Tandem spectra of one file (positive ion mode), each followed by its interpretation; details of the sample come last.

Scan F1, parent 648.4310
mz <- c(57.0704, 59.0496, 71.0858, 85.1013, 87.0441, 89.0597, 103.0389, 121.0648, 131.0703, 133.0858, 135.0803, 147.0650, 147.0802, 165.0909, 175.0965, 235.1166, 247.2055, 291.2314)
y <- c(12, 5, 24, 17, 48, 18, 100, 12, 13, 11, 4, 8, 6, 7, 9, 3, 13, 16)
ion <- c("C4H9+", NA, "C5H11+", "C6H13+", "C4H7O2+", "C4H9O2+", "C4H7O3+", "C8H9O+", "C6H11O3+", "C6H13O3+", "C9H11O+", "C6H11O4+", "C10H11O+", "C10H13O2+", "C8H15O4+", NA, "C17H27O+", "C19H31O2+")
Interpretation: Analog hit: Nonoxynol-9 | CCCCCCCCCc1ccc(OCCOCCOCCOCCOCCOCCOCCOCCOCCO)cc1 | [M+NH4]+ | delta +13.9793 | +O -H2. So [M+NH4]+ of C33H58O11. Likely change: CH2 oxidized to a carbonyl. The link is tentative. It comes off at 412 s.

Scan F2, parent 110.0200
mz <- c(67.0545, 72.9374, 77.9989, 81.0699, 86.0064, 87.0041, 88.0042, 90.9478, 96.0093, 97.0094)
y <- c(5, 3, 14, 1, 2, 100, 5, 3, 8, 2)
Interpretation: No confident match or formula. It comes off at 420 s.

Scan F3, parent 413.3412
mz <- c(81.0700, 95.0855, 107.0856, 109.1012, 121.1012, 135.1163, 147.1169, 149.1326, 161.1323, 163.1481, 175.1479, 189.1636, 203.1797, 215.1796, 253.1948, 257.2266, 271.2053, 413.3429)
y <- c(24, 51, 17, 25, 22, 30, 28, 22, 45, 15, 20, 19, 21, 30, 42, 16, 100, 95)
ion <- c("C6H9+", "C7H11+", "C8H11+", "C8H13+", "C9H13+", "C10H15+", "C11H15+", "C11H17+", "C12H17+", "C12H19+", "C13H19+", "C14H21+", "C15H23+", "C16H23+", "C19H25+", "C19H29+", "C19H27O+", "C28H45O2+ (precursor)")
Interpretation: Composition C28H45O2+; not identified further. (p = 1.00). It comes off at 421 s.

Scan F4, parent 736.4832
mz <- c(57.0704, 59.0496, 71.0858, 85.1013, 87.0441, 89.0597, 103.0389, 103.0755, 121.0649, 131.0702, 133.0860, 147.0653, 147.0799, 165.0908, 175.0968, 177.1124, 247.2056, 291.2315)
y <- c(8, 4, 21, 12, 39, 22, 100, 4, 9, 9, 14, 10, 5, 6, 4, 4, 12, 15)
ion <- c("C4H9+", "C3H7O+", "C5H11+", "C6H13+", "C4H7O2+", "C4H9O2+", "C4H7O3+", NA, "C8H9O+", "C6H11O3+", "C6H13O3+", "C6H11O4+", "C10H11O+", "C10H13O2+", "C8H15O4+", NA, "C17H27O+", "C19H31O2+")
Interpretation: Ion C37H70NO13+, likely [M+NH4]+ of C37H66O13; structure open. (p = 1.00). It comes off at 412 s.
Possible structures for C37H66O13 [M+NH4]+ (probability): CCCCCCCCCc1ccc(OCCOCCOCCOCCOCCOCCOCCOCCOCCOCCOCC(=O)O)cc1 45% | CCC(C)CCC(CC)c1ccc(OCCOCCOCCOCCOCCOCCOCCOCCOCCOCCOCC(=O)O)cc1 7% | not listed 48%

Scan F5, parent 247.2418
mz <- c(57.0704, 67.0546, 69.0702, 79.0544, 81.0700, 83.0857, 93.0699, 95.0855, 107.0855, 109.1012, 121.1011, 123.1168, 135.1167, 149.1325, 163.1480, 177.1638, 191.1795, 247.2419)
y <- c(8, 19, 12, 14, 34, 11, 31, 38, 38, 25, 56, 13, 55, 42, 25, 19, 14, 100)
ion <- c("C4H9+", "C5H7+", "C5H9+", "C6H7+", "C6H9+", "C6H11+", "C7H9+", "C7H11+", "C8H11+", "C8H13+", "C9H13+", "C9H15+", "C10H15+", "C11H17+ loss of C7H14", "C12H19+ loss of C6H12", "C13H21+ loss of C5H10", "C14H23+ loss of C4H8", "C18H31+ (precursor)")
Interpretation: Composition C18H31+; not identified further. (p = 1.00). It comes off at 418 s.

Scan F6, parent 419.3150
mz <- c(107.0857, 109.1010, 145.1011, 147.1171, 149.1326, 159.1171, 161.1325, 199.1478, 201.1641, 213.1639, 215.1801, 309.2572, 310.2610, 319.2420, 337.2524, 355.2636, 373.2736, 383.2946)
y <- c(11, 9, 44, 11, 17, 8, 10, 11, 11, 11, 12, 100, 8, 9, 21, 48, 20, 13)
ion <- c("C8H11+", "C8H13+", "C11H13+", "C11H15+", "C11H17+", "C12H15+", "C12H17+", "C15H19+", "C15H21+", "C16H21+", "C16H23+", "C23H33+", NA, "C24H31+", "C24H33O+ loss of C2H10O3", "C24H35O2+ loss of C2H8O2", "C24H37O3+ loss of C2H6O", "C26H39O2+ loss of 2 H2O")
Interpretation: Composition C26H43O4+; not identified further. (p = 1.00). It comes off at 406 s.

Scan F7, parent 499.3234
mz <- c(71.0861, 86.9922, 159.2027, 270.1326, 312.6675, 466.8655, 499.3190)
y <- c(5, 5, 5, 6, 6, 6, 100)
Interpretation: No confident match or formula. It comes off at 419 s.

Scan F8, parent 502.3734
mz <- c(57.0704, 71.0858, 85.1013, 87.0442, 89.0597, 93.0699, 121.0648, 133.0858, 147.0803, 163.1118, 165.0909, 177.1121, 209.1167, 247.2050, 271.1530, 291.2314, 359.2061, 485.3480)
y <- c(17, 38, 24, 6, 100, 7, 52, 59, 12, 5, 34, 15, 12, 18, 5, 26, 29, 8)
ion <- c("C4H9+", "C5H11+", "C6H13+", "C4H7O2+", NA, "C7H9+", "C8H9O+", NA, "C10H11O+", "C11H15O+", "C10H13O2+", NA, "C12H17O3+", "C17H27O+", "C14H23O5+", NA, "C18H31O7+", "C27H49O7+ loss of NH3")
Interpretation: Composition C27H52NO7+; not identified further. Class: Benzene and substituted derivatives. (p = 1.00). It comes off at 416 s.

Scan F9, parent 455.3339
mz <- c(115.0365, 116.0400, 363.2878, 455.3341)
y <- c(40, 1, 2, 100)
ion <- c("C3H8NaO3+", NA, "C21H40NaO3+ loss of C3H8O3", "C24H48NaO6+ (precursor)")
Interpretation: Ion C24H48NaO6+, likely [M+Na]+ of C24H48O6; structure open. Class: Fatty Acyls. (p = 1.00). It comes off at 421 s.

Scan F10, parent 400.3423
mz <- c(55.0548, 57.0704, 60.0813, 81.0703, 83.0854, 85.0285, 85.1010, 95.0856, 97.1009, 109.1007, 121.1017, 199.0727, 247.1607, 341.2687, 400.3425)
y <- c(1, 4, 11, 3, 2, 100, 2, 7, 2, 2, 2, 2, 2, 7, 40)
ion <- c(NA, NA, "C3H10N+", NA, NA, "C4H5O2+", NA, "C7H11+", NA, NA, NA, NA, NA, "C20H37O4+ loss of C3H9N", "C23H46NO4+ (precursor)")
Interpretation: Composition C23H46NO4+; not identified further. (p = 1.00). It comes off at 408 s.

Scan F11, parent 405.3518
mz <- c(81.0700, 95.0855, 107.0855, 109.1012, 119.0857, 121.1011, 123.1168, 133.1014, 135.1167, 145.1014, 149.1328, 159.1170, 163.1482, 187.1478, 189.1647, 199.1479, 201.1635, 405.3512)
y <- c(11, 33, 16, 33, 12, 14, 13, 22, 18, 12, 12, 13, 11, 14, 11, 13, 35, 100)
ion <- c("C6H9+", "C7H11+", "C8H11+", "C8H13+", "C9H11+", "C9H13+", "C9H15+", "C10H13+", "C10H15+", "C11H13+", "C11H17+", "C12H15+", "C12H19+", "C14H19+", "C14H21+", "C15H19+", "C15H21+", "C30H45+ (precursor)")
Interpretation: Composition C30H45+; not identified further. (p = 0.98). It comes off at 425 s.

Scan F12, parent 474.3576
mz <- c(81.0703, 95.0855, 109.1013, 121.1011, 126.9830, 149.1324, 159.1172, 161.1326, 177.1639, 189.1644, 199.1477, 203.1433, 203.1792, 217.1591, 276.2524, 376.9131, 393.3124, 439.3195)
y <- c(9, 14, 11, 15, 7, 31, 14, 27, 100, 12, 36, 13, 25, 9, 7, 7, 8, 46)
ion <- c("C6H9+", "C7H11+", "C8H13+", "C9H13+", NA, "C11H17+", "C12H15+", "C12H17+", "C13H21+", "C14H21+", "C15H19+", "C14H19O+", "C15H23+", "C15H21O+", "C15H34NO3+", NA, NA, "C29H43O3+ loss of H2O + NH3")
Interpretation: Ion C29H48NO4+, likely [M+NH4]+ of C29H44O4; structure open. (p = 0.94). It comes off at 423 s.
Possible structures for C29H44O4 [M+NH4]+ (probability): CC(C)=CCCC1=C2C(CC3(C)C2CC(O)C2C4(C)CCC(O)C(C)C4CCC23C)OC1=O 18% | CC12CCC(C(=O)O)CC1C1=CC(=O)C3C4(C)CCC(O)C(C)(C)C4CCC3(C)C1(C)CC2 5% | not listed 77%

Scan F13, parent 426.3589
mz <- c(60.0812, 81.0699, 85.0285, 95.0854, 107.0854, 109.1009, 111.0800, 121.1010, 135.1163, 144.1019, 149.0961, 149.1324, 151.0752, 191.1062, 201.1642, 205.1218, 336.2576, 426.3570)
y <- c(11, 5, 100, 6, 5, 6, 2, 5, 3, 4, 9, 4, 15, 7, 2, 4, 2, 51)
ion <- c("C3H10N+", "C6H9+", "C4H5O2+", "C7H11+", "C8H11+", "C8H13+", NA, "C9H13+", NA, "C7H14NO2+", "C10H13O+", NA, "C9H11O2+", "C12H15O2+", NA, NA, NA, "C25H48NO4+ (precursor)")
Interpretation: Composition C25H48NO4+; not identified further. Class: Fatty Acyls. (p = 1.00). It comes off at 418 s.

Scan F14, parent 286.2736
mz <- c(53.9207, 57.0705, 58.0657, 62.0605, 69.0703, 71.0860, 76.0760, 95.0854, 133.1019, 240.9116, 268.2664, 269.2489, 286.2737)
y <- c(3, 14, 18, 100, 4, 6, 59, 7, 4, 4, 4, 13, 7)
ion <- c(NA, "C4H9+", "C3H8N+", "C2H8NO+", NA, "C5H11+", "C3H10NO+", "C7H11+", NA, NA, NA, NA, "C17H36NO2+ (precursor)")
Interpretation: Lipid: NAE 15:0 (C17H35NO2, [M+H]+). It comes off at 406 s.

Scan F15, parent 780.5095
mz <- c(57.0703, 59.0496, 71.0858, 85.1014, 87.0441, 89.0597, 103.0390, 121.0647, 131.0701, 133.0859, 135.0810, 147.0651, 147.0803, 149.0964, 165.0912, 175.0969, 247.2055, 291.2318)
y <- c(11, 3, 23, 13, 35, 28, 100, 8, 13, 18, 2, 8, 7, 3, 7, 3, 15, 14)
ion <- c("C4H9+", NA, "C5H11+", "C6H13+", "C4H7O2+", "C4H9O2+", "C4H7O3+", "C8H9O+", "C6H11O3+", "C6H13O3+", NA, "C6H11O4+", "C10H11O+", NA, "C10H13O2+", NA, "C17H27O+", "C19H31O2+")
Interpretation: Ion C39H74NO14+, likely [M+NH4]+ of C39H70O14; structure open. (p = 0.99). It comes off at 412 s.
Possible structures for C39H70O14 [M+NH4]+ (probability): CCCCCCCCCc1ccc(OCCOCCOCCOCCOCCOCCOCCOCCOCCOCCOCCOCC(=O)O)cc1 43% | CCC(C)CCC(CC)c1ccc(OCCOCCOCCOCCOCCOCCOCCOCCOCCOCCOCCOCC(=O)O)cc1 6% | not listed 51%

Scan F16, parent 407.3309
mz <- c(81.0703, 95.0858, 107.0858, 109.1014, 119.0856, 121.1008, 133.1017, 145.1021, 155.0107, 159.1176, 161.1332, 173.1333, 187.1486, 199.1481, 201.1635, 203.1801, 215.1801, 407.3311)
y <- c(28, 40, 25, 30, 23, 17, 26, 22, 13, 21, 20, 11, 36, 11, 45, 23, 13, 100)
ion <- c("C6H9+", "C7H11+", "C8H11+", "C8H13+", "C9H11+", "C9H13+", "C10H13+", "C11H13+", NA, "C12H15+", "C12H17+", "C13H17+", "C14H19+", "C15H19+", "C15H21+", "C15H23+", "C16H23+", "C29H43O+ (precursor)")
Interpretation: Composition C29H43O+; not identified further. (p = 0.97). It comes off at 409 s.

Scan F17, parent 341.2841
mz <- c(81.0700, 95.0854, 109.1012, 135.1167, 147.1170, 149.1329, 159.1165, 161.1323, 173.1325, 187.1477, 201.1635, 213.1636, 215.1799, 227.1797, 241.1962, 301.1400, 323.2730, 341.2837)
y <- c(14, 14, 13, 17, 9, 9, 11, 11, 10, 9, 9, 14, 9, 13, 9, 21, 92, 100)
ion <- c("C6H9+", "C7H11+", "C8H13+", "C10H15+", "C11H15+", "C11H17+", "C12H15+", "C12H17+", "C13H17+", "C14H19+", "C15H21+", "C16H21+", "C16H23+", "C17H23+", "C18H25+", NA, "C24H35+ loss of H2O", "C24H37O+ (precursor)")
Interpretation: Composition C24H37O+; not identified further. (p = 1.00). It comes off at 405 s.
Possible structures (probability): CC(CCC=O)C1CCC2C3CCC4CC(O)CCC4(C)C3=CCC12C as [M+H-H2O]+ 4% | CC(=O)CCCC1CCC2C3CC=C4CC(O)CCC4(C)C3CCC12C as [M+H-H2O]+ 3% | Lithocholic acid, CC(CCC(=O)O)C1CCC2C3CCC4CC(O)CCC4(C)C3CCC12C as [M+H-2H2O]+ 3% | not listed 90%

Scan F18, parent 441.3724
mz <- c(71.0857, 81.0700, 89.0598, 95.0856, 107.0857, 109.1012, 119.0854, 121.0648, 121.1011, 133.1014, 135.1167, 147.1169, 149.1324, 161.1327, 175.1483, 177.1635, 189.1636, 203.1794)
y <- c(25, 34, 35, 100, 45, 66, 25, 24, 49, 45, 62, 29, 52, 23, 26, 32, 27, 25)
ion <- c("C5H11+", "C6H9+", NA, "C7H11+", "C8H11+", "C8H13+", "C9H11+", "C8H9O+", "C9H13+", "C10H13+", "C10H15+", "C11H15+", "C11H17+", "C12H17+", "C13H19+", "C13H21+", "C14H21+", "C15H23+")
Interpretation: Composition C30H49O2+; not identified further. Class: Prenol lipids. (p = 1.00). It comes off at 413 s.
Possible structures for C30H48O2 [M+H]+ (probability): allobetulone, CC1(C)CCC23CCC4(C)C(CCC5C6(C)CCC(=O)C(C)(C)C6CCC54C)C2C1OC3 8% | Betulinaldehyde, C=C(C)C1CCC2(C=O)CCC3(C)C(CCC4C5(C)CCC(O)C(C)(C)C5CCC43C)C12 4% | CC1(C)CCC23CCC4(C)C(CCC5C6(C)C(=O)CCC(C)(C)C6CCC54C)C2C1OC3 4% | C=C(C=O)C1CCC2(C)CCC3(C)C(CCC4C5(C)CCC(O)C(C)(C)C5CCC43C)C12 3% | not listed 81%

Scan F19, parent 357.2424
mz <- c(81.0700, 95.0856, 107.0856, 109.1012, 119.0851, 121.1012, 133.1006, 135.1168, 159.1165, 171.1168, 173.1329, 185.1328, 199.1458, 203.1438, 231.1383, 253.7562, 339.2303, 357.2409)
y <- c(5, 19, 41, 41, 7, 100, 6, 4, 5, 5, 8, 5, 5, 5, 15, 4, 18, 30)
ion <- c("C6H9+", "C7H11+", "C8H11+", "C8H13+", "C9H11+", "C9H13+", "C10H13+", "C10H15+", "C12H15+", "C13H15+", "C13H17+", "C14H17+", NA, "C14H19O+", "C15H19O2+", NA, NA, "C23H33O3+ (precursor)")
Interpretation: Composition C23H33O3+; not identified further. (p = 0.99). It comes off at 424 s.

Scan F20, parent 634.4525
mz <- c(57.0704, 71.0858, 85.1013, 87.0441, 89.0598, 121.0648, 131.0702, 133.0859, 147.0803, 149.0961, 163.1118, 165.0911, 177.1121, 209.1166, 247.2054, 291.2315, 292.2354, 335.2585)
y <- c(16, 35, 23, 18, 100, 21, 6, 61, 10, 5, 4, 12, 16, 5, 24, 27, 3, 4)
ion <- c("C4H9+ from *CCCC", "C5H11+ from *CCCCC", "C6H13+ from *CCCCCC", "C4H7O2+", "C4H9O2+ from *CCOCCO", "C8H9O+", "C6H11O3+", "C6H13O3+ from *CCOCCOCCO", "C10H11O+", "C10H13O+", "C11H15O+", "C10H13O2+", "C8H17O4+ from *CCOCCOCCOCCO", "C12H17O3+", "C17H27O+ from *CCOc1ccc(CCCCCCCCC)cc1", "C19H31O2+ from *CCOCCOc1ccc(CCCCCCCCC)cc1", NA, "C21H35O3+ from *CCOCCOCCOc1ccc(CCCCCCCCC)cc1")
Interpretation: [M+NH4]+, C33H60O10, CCCCCCCCCc1ccc(OCCOCCOCCOCCOCCOCCOCCOCCOCCO)cc1, Nonoxynol-9 [level 2]. It comes off at 412 s.

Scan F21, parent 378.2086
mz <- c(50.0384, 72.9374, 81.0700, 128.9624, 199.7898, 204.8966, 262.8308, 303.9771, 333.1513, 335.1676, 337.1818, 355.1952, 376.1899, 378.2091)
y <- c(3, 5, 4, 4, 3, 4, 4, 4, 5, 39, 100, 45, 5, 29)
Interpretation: No annotation. It comes off at 420 s.

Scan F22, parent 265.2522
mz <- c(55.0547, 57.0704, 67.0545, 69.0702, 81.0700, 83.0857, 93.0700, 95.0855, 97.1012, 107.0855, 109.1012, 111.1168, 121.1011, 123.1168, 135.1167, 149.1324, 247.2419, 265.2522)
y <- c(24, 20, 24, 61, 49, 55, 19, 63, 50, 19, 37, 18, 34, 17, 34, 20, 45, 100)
ion <- c("C4H7+", "C4H9+", "C5H7+", "C5H9+", "C6H9+", "C6H11+", "C7H9+", "C7H11+", "C7H13+", "C8H11+", "C8H13+", "C8H15+", "C9H13+", "C9H15+", "C10H15+", "C11H17+", "C18H31+ loss of H2O", "C18H33O+ (precursor)")
Interpretation: [M+H-H2O]+ of FA 18:1, C18H34O2; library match, given at the level the spectrum supports. The chain is known only by its carbons and double bonds. It comes off at 417 s.

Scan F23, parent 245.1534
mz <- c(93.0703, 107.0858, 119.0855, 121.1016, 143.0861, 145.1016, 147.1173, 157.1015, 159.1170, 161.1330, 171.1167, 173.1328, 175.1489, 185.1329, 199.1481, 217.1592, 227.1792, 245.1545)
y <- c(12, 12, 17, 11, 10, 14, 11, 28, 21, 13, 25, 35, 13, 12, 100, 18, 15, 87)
ion <- c("C7H9+", "C8H11+", "C9H11+", "C9H13+", "C11H11+", "C11H13+", "C11H15+ loss of C5H6O2", "C12H13+ loss of C4H8O2", "C12H15+ loss of C4H6O2", "C12H17+ loss of C4H4O2", "C13H15+ loss of C3H6O2", "C13H17+ loss of C3H4O2", "C13H19+ loss of C3H2O2", "C14H17+ loss of C2H4O2", "C15H19+ loss of CH2O2", "C15H21O+ loss of CO", NA, "C16H21O2+ (precursor)")
Interpretation: Composition C16H21O2+; not identified further. (p = 0.99). It comes off at 423 s.

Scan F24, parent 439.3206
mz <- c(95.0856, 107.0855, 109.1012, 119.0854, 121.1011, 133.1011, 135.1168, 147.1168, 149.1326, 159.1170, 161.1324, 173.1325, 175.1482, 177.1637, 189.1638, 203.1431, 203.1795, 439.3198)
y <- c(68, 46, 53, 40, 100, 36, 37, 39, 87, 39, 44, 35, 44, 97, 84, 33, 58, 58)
ion <- c("C7H11+", "C8H11+", "C8H13+", "C9H11+", "C9H13+", "C10H13+", "C10H15+", "C11H15+", "C11H17+", "C12H15+", "C12H17+", "C13H17+", "C13H19+", "C13H21+", "C14H21+", "C14H19O+", "C15H23+", "C29H43O3+ (precursor)")
Interpretation: Level 3: related to the [M+H-H2O]+ ion of 3-Hydroxy-11-ursen-28,13-olide, CC1CCC23CCC4(C)C5(C)CCC6C(C)(C)C(O)CCC6(C)C5C=CC4(OC2=O)C3C1C, with +O -CH2 (+1.9793 Da). Ion formula C29H43O3+. The formula is firmer than the structure. It comes off at 421 s.

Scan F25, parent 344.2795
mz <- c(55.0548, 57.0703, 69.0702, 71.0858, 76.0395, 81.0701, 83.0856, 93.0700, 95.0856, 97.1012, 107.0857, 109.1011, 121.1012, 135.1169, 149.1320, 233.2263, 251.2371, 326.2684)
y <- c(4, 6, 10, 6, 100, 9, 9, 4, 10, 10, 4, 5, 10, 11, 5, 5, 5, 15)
ion <- c("C4H7+", "C4H9+", "C5H9+", "C5H11+", "C2H6NO2+", "C6H9+", "C6H11+", NA, "C7H11+", "C7H13+", "C8H11+", "C8H13+", "C9H13+", "C10H15+", "C11H17+", "C17H29+", "C17H31O+ loss of C2H7NO3", "C19H36NO3+ loss of H2O")
Interpretation: Composition C19H38NO4+; not identified further. (p = 1.00). It comes off at 408 s.

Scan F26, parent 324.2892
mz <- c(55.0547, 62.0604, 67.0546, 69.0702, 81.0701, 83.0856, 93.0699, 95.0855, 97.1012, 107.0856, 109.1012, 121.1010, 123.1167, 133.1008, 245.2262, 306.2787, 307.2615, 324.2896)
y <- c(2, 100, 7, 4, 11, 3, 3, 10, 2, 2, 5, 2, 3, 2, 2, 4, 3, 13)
ion <- c(NA, "C2H8NO+", "C5H7+", NA, "C6H9+", NA, NA, "C7H11+", NA, NA, "C8H13+", NA, NA, NA, NA, NA, NA, "C20H38NO2+ (precursor)")
Interpretation: Lipid NAE 18:2 (C20H37NO2, [M+H]+); chains and positions are not fixed. (p = 0.99). It comes off at 417 s.

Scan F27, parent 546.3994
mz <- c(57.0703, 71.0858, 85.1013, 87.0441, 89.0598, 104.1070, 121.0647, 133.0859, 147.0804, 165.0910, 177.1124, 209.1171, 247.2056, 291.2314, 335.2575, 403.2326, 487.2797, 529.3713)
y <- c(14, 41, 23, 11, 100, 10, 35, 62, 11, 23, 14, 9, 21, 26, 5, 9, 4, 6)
ion <- c("C4H9+", "C5H11+", "C6H13+", "C4H7O2+", NA, NA, "C8H9O+", NA, "C10H11O+", "C10H13O2+", NA, "C12H17O3+", "C17H27O+", "C19H31O2+", NA, "C20H35O8+", NA, NA)
Interpretation: Composition C29H56NO8+; not identified further. (p = 1.00). It comes off at 414 s.

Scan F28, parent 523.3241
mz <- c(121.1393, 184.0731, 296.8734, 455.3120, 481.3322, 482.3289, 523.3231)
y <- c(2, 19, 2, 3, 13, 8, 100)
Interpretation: No annotation. It comes off at 410 s.

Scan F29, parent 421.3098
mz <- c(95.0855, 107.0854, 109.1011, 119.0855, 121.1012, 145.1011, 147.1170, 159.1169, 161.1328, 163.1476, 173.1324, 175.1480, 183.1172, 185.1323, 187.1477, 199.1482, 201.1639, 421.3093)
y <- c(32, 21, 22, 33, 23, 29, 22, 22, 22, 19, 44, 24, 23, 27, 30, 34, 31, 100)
ion <- c("C7H11+", "C8H11+", "C8H13+", "C9H11+", "C9H13+", "C11H13+", "C11H15+", "C12H15+", "C12H17+", "C12H19+", "C13H17+", "C13H19+", "C14H15+", "C14H17+", "C14H19+", "C15H19+", "C15H21+", "C29H41O2+ (precursor)")
Interpretation: Composition C29H41O2+; not identified further. (p = 0.99). It comes off at 423 s.

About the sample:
Species: Mus musculus
MS platform: Q Exactive
Material: stool
Latitude and longitude as deposited: 42.06 N, 87.67 W
Sleep: sleep deprivation
Strain: C57BL/6N
Method: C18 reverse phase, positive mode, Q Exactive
Extract: methanol-water (1:1)
Treatment: MV
Time: surgery
Dataset: ONR Primary - Stool
Accession: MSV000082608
